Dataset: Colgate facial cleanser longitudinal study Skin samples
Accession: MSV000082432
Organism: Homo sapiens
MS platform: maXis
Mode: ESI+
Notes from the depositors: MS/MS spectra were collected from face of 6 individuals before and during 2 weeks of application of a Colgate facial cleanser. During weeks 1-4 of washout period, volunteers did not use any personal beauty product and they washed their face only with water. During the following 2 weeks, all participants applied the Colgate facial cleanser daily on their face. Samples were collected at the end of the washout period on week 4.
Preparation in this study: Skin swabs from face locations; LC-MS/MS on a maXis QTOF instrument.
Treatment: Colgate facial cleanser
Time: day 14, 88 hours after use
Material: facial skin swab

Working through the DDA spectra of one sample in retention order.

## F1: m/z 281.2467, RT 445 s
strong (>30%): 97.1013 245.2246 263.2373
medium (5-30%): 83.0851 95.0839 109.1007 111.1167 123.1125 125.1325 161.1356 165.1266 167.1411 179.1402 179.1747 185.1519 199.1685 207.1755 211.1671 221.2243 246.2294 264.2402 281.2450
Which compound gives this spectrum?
Ion formula C18H33O2+; adduct and structure open.

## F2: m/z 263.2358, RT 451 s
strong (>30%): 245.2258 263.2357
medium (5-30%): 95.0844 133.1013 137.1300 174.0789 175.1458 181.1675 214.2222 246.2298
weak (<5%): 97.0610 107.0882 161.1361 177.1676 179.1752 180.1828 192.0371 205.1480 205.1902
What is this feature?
Ion formula C18H31O+; adduct and structure open.

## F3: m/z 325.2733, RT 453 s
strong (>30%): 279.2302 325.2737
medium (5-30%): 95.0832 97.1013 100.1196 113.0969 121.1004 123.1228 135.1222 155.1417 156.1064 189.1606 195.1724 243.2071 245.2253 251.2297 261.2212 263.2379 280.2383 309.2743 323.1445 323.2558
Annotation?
Ion formula C20H37O3+; adduct and structure open.

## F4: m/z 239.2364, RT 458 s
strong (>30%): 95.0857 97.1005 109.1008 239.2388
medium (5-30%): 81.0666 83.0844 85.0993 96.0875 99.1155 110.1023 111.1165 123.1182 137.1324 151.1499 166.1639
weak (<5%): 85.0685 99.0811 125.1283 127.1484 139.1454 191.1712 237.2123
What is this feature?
Ion formula C16H31O+; adduct and structure open.

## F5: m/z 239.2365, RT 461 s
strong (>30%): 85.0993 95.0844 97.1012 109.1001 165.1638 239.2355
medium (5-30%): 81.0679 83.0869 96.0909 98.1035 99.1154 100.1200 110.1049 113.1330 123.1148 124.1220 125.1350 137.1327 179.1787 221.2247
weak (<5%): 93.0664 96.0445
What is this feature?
Ion formula C16H31O+; adduct and structure open.

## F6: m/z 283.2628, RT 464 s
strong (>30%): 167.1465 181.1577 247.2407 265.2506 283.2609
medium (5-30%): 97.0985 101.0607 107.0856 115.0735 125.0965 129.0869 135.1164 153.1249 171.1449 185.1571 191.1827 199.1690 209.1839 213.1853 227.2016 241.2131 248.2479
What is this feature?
Ion formula C18H35O2+; adduct and structure open.

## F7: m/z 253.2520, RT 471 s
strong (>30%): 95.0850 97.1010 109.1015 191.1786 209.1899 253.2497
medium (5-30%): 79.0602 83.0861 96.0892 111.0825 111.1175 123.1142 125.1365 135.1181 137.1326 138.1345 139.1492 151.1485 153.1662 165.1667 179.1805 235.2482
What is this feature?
Ion formula C17H33O+; adduct and structure open.

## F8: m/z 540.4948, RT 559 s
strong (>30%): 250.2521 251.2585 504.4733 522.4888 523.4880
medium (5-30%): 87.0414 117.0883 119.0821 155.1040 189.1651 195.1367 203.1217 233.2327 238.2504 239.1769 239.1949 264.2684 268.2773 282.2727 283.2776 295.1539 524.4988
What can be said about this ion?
Ion formula C33H66NO4+; adduct and structure open.
